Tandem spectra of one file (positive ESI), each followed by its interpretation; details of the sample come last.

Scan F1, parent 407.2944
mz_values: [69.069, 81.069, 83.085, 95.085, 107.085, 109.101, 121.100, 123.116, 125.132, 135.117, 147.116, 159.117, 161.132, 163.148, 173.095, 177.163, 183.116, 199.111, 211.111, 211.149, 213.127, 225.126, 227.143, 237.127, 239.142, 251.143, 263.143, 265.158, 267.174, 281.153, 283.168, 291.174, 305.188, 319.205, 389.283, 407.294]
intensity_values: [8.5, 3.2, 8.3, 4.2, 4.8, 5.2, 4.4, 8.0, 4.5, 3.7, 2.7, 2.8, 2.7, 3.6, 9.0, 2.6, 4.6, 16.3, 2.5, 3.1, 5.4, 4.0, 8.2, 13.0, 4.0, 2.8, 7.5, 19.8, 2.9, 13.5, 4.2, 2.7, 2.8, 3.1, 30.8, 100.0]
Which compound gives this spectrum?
Composition C28H39O2+; not identified further. Estimated probability 0.97. Retention time: 644 s.
Assigned peaks: 69.069: C5H9+ | 81.069: C6H9+ | 83.085: C6H11+ | 95.085: C7H11+ | 107.085: C8H11+ | 109.101: C8H13+ | 121.100: C9H13+ | 123.116: C9H15+ | 125.132: C9H17+ | 135.117: C10H15+ | 147.116: C11H15+ | 159.117: C12H15+ | 161.132: C12H17+ | 163.148: C12H19+ | 173.095: C12H13O+ | 177.163: C13H21+ | 183.116: C14H15+ | 199.111: C14H15O+ | 211.111: C15H15O+ loss of C13H24O | 213.127: C15H17O+ loss of C13H22O | 225.126: C16H17O+ loss of C12H22O | 227.143: C16H19O+ loss of C12H20O | 237.127: C17H17O+ loss of C11H22O | 239.142: C17H19O+ loss of C11H20O | 251.143: C18H19O+ loss of C10H20O | 263.143: C19H19O+ loss of C9H20O | 265.158: C19H21O+ loss of C9H18O | 267.174: C19H23O+ loss of C9H16O | 281.153: C19H21O2+ loss of C9H18 | 283.168: C19H23O2+ loss of C9H16 | 291.174: C21H23O+ loss of C7H16O | 305.188: C22H25O+ loss of C6H14O | 319.205: C23H27O+ loss of C5H12O | 389.283: C28H37O+ loss of H2O | 407.294: precursor

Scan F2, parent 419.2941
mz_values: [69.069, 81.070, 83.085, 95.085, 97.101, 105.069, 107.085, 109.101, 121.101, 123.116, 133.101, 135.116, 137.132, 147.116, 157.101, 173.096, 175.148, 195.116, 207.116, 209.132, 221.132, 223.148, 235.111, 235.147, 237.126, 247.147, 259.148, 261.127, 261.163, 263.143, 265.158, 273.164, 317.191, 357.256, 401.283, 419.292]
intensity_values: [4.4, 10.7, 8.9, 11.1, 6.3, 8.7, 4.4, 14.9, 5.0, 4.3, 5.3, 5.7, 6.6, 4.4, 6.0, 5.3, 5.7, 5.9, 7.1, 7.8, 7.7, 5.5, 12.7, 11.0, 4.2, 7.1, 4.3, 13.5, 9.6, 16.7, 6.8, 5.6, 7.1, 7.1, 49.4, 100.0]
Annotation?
Composition C29H39O2+; not identified further. Estimated probability 0.91. Retention time: 655 s.
Assigned peaks: 69.069: C5H9+ | 81.070: C6H9+ | 83.085: C6H11+ | 95.085: C7H11+ | 97.101: C7H13+ | 105.069: C8H9+ | 107.085: C8H11+ | 109.101: C8H13+ | 121.101: C9H13+ | 123.116: C9H15+ | 133.101: C10H13+ | 135.116: C10H15+ | 137.132: C10H17+ | 147.116: C11H15+ | 157.101: C12H13+ | 173.096: C12H13O+ | 175.148: C13H19+ | 195.116: C15H15+ | 207.116: C16H15+ | 209.132: C16H17+ | 221.132: C17H17+ loss of C12H22O2 | 235.111: C17H15O+ loss of C12H24O | 235.147: C18H19+ loss of C11H20O2 | 237.126: C17H17O+ loss of C12H22O | 247.147: C19H19+ loss of C10H20O2 | 259.148: C20H19+ loss of C9H20O2 | 261.127: C19H17O+ loss of C10H22O | 261.163: C20H21+ loss of C9H18O2 | 263.143: C19H19O+ loss of C10H20O | 265.158: C19H21O+ loss of C10H18O | 357.256: C27H33+ loss of C2H6O2 | 401.283: C29H37O+ loss of H2O | 419.292: precursor

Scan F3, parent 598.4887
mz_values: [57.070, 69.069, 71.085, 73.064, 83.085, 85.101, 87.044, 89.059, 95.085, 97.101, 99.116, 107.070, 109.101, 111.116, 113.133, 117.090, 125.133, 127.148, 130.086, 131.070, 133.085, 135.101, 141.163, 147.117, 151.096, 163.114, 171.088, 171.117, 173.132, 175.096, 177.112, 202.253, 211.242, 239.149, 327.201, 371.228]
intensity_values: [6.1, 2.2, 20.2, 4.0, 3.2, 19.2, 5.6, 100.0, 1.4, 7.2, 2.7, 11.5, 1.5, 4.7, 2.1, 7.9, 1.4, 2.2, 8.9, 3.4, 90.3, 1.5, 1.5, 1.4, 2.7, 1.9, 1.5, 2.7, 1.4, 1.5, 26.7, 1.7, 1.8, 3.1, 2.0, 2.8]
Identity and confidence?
Composition C31H68NO9+; not identified further. Likely class: Organooxygen compounds. Estimated probability 1.00. Retention time: 660 s.
Assigned peaks: 57.070: C4H9+ | 71.085: C5H11+ | 73.064: C4H9O+ | 85.101: C6H13+ | 87.044: C4H7O2+ | 97.101: C7H13+ | 107.070: C4H11O3+ | 111.116: C8H15+ | 117.090: C6H13O2+

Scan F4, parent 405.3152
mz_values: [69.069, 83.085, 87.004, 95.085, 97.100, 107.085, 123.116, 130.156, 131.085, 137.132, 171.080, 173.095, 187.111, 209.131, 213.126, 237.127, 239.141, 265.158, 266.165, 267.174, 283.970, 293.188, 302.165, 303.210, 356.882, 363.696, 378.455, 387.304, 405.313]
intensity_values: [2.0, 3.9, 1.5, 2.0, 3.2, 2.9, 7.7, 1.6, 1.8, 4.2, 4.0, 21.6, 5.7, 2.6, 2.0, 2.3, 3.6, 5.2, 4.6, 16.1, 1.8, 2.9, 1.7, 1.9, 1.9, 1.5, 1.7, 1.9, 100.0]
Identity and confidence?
Ion formula probably C29H41O+. Estimated probability 0.71. Retention time: 738 s.
Assigned peaks: 69.069: C5H9+ | 83.085: C6H11+ | 95.085: C7H11+ | 97.100: C7H13+ | 107.085: C8H11+ | 123.116: C9H15+ | 131.085: C10H11+ | 137.132: C10H17+ | 171.080: C12H11O+ | 173.095: C12H13O+ | 187.111: C13H15O+ | 209.131: C16H17+ loss of C13H24O | 213.126: C15H17O+ loss of C14H24 | 237.127: C17H17O+ loss of C12H24 | 239.141: C17H19O+ loss of C12H22 | 265.158: C19H21O+ loss of C10H20 | 266.165: C19H22O+• | 267.174: C19H23O+ loss of C10H18 | 293.188: C21H25O+ loss of C8H16 | 303.210: C23H27+ loss of C6H14O | 387.304: C29H39+ loss of H2O | 405.313: precursor

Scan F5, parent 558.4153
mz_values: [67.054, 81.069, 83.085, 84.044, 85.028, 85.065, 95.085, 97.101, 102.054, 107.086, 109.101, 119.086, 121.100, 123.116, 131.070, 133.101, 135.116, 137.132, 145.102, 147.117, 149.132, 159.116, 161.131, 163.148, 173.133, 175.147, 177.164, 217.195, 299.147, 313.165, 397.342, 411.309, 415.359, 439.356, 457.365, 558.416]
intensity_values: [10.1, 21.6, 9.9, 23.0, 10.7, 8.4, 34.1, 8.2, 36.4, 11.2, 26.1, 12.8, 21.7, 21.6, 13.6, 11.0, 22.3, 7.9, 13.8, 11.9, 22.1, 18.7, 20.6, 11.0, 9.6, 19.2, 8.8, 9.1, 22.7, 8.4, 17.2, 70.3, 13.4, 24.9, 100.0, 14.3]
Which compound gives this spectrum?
Composition C34H56NO5+; not identified further. Estimated probability 0.96. Retention time: 656 s.
Assigned peaks: 67.054: C5H7+ | 81.069: C6H9+ | 83.085: C6H11+ | 84.044: C4H6NO+ | 85.028: C4H5O2+ | 85.065: C5H9O+ | 95.085: C7H11+ | 97.101: C7H13+ | 102.054: C4H8NO2+ | 107.086: C8H11+ | 109.101: C8H13+ | 119.086: C9H11+ | 121.100: C9H13+ | 123.116: C9H15+ | 131.070: C6H11O3+ | 133.101: C10H13+ | 135.116: C10H15+ | 137.132: C10H17+ | 147.117: C11H15+ | 149.132: C11H17+ | 159.116: C12H15+ | 161.131: C12H17+ | 163.148: C12H19+ | 173.133: C13H17+ | 175.147: C13H19+ | 217.195: C16H25+ | 411.309: C24H43O5+ loss of C10H13N | 439.356: C30H47O2+ loss of C4H9NO3 | 457.365: C30H49O3+ loss of C4H7NO2 | 558.416: precursor

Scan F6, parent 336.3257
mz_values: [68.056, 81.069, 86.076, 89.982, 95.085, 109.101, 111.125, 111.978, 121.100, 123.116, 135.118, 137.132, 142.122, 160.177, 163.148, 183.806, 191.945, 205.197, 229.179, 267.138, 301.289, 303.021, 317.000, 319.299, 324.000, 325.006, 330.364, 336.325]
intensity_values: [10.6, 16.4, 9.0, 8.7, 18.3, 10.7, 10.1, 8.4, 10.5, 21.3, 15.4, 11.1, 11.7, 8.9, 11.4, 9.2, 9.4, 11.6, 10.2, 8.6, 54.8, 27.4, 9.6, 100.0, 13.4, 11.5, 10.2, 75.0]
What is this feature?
Composition C22H42NO+; not identified further. Estimated probability 0.98. Retention time: 678 s.
Assigned peaks: 81.069: C6H9+ | 95.085: C7H11+ | 109.101: C8H13+ | 121.100: C9H13+ | 123.116: C9H15+ | 137.132: C10H17+ loss of C12H25NO | 142.122: C8H16NO+ loss of C14H26 | 163.148: C12H19+ loss of C10H23NO | 319.299: C22H39O+ loss of NH3 | 336.325: precursor

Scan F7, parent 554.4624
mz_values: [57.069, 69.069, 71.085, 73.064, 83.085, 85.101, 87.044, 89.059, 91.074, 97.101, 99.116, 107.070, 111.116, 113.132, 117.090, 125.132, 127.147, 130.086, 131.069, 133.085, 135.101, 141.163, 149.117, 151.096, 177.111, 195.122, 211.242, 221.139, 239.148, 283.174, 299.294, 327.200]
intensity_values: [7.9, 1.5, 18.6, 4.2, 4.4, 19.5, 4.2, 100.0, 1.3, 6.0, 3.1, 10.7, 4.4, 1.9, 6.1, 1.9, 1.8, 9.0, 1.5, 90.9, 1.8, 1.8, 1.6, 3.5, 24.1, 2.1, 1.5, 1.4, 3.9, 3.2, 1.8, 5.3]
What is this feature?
Likely formula C29H60O8 ([M+NH4]+, ion C29H64NO8+). Likely class: Organooxygen compounds. Estimated probability 0.96. Retention time: 661 s.
Assigned peaks: 57.069: C4H9+ | 71.085: C5H11+ | 73.064: C4H9O+ | 83.085: C6H11+ | 85.101: C6H13+ | 87.044: C4H7O2+ | 97.101: C7H13+ | 107.070: C4H11O3+ | 111.116: C8H15+ | 117.090: C6H13O2+ | 327.200: C14H31O8+
Ranked candidates for C29H60O8 [M+NH4]+: 0.48 CCCCCCCCCCCCCCCOCCOCCOCCOCCOCCOCCOCCO | 0.52 not listed

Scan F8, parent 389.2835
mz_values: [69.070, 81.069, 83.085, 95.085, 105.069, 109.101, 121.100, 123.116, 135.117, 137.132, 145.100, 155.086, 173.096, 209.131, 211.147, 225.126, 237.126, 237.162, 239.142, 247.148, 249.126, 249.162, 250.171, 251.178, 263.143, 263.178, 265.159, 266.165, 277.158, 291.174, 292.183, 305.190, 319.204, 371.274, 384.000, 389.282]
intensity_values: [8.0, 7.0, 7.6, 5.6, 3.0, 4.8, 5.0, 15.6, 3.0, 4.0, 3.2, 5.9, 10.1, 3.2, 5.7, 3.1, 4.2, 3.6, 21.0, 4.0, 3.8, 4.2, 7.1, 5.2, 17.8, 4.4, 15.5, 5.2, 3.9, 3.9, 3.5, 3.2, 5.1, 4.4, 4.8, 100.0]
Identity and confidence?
Ion formula probably C28H37O+. Estimated probability 0.72. Retention time: 688 s.
Assigned peaks: 69.070: C5H9+ | 81.069: C6H9+ | 83.085: C6H11+ | 95.085: C7H11+ | 105.069: C8H9+ | 109.101: C8H13+ | 121.100: C9H13+ | 123.116: C9H15+ | 135.117: C10H15+ | 137.132: C10H17+ | 145.100: C11H13+ | 155.086: C12H11+ | 173.096: C12H13O+ | 209.131: C16H17+ loss of C12H20O | 211.147: C16H19+ loss of C12H18O | 225.126: C16H17O+ loss of C12H20 | 237.126: C17H17O+ loss of C11H20 | 237.162: C18H21+ loss of C10H16O | 239.142: C17H19O+ loss of C11H18 | 247.148: C19H19+ loss of C9H18O | 249.126: C18H17O+ loss of C10H20 | 249.162: C19H21+ loss of C9H16O | 250.171: C19H22+• | 251.178: C19H23+ loss of C9H14O | 263.143: C19H19O+ loss of C9H18 | 263.178: C20H23+ loss of C8H14O | 266.165: C19H22O+• | 277.158: C20H21O+ loss of C8H16 | 291.174: C21H23O+ loss of C7H14 | 319.204: C23H27O+ loss of C5H10 | 389.282: precursor

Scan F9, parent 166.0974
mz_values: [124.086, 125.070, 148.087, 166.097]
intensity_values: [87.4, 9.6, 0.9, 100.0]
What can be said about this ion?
Likely formula C8H11N3O ([M+H]+, ion C8H12N3O+). Likely class: Organonitrogen compounds. Estimated probability 1.00. Retention time: 710 s.
Assigned peaks: 124.086: C6H10N3+ loss of C2H2O | 125.070: C6H9N2O+ loss of C2H3N | 166.097: precursor
Ranked candidates for C8H11N3O [M+H]+: 0.05 N-(4,6-dimethylpyrimidin-2-yl)acetamide, CC(=O)Nc1nc(C)cc(C)n1 | 0.05 N-(2,5-dimethylpyrimidin-4-yl)acetamide, CC(=O)Nc1nc(C)ncc1C (in silico) | 0.90 not listed

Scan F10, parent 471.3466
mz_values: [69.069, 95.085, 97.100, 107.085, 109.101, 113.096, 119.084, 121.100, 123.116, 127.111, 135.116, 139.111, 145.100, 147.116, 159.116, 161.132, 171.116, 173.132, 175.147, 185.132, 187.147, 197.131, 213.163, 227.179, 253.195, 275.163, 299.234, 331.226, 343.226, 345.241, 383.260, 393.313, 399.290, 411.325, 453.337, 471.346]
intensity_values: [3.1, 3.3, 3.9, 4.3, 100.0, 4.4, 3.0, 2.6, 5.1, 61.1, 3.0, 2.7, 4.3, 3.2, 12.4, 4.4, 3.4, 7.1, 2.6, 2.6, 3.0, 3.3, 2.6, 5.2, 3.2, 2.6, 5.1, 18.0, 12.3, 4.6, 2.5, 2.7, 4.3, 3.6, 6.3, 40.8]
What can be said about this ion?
Composition C30H47O4+; not identified further. Estimated probability 1.00. Retention time: 667 s.
Assigned peaks: 107.085: C8H11+ | 109.101: C8H13+ | 113.096: C7H13O+ | 123.116: C9H15+ | 127.111: C8H15O+ | 145.100: C11H13+ | 159.116: C12H15+ | 161.132: C12H17+ | 173.132: C13H17+ | 227.179: C17H23+ | 331.226: C21H31O3+ loss of C9H16O | 343.226: C22H31O3+ loss of C8H16O | 345.241: C22H33O3+ loss of C8H14O | 471.346: precursor

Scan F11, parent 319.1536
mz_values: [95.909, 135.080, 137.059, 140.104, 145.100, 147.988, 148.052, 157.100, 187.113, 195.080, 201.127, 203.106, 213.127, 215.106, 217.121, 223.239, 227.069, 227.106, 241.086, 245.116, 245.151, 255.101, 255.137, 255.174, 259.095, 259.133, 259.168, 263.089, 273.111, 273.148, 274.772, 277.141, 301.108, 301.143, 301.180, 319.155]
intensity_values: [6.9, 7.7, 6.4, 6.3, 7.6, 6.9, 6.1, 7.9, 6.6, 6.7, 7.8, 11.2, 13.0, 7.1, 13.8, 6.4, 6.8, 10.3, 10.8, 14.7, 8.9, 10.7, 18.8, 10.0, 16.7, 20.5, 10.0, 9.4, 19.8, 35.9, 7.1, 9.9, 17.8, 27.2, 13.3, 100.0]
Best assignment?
Composition C18H23O5+; not identified further. Estimated probability 0.99. Retention time: 907 s.
Assigned peaks: 135.080: C9H11O+ loss of C9H12O4 | 137.059: C8H9O2+ loss of C10H14O3 | 145.100: C11H13+ loss of C7H10O5 | 148.052: C9H8O2+• | 157.100: C12H13+ loss of C6H10O5 | 201.127: C14H17O+ loss of C4H6O4 | 203.106: C13H15O2+ loss of C5H8O3 | 213.127: C15H17O+ loss of C3H6O4 | 215.106: C14H15O2+ loss of C4H8O3 | 217.121: C14H17O2+ loss of C4H6O3 | 227.106: C15H15O2+ loss of C3H8O3 | 241.086: C15H13O3+ loss of C3H10O2 | 245.116: C15H17O3+ loss of C3H6O2 | 255.101: C16H15O3+ loss of C2H8O2 | 255.137: C17H19O2+ loss of CH2O2 + H2O | 259.095: C15H15O4+ loss of C3H8O | 273.111: C16H17O4+ loss of C2H6O | 273.148: C17H21O3+ loss of CH2O2 | 301.143: C18H21O4+ loss of H2O | 319.155: precursor

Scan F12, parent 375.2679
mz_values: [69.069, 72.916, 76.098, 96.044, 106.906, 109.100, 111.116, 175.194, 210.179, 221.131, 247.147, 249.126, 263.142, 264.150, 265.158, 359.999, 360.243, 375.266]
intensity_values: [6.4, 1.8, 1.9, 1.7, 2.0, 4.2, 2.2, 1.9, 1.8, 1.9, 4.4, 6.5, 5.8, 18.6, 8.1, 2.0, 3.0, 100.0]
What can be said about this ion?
Ion formula probably C27H35O+. Estimated probability 0.58. Retention time: 701 s.
Assigned peaks: 69.069: C5H9+ | 109.100: C8H13+ | 111.116: C8H15+ | 221.131: C17H17+ loss of C10H18O | 247.147: C19H19+ loss of C8H16O | 249.126: C18H17O+ loss of C9H18 | 263.142: C19H19O+ loss of C8H16 | 264.150: C19H20O+• | 265.158: C19H21O+ loss of C8H14 | 360.243: C26H32O+• | 375.266: precursor

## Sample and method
Source given for the study: environmental samples
Mass spectrometer: LTQ Orbitrap Elite
Sample: setting: coastal pier, diel sampling; method: positive mode DDA LC-MS/MS, LTQ Orbitrap Elite; material: seawater dissolved organic matter; extract: PPL solid-phase extraction
Dataset: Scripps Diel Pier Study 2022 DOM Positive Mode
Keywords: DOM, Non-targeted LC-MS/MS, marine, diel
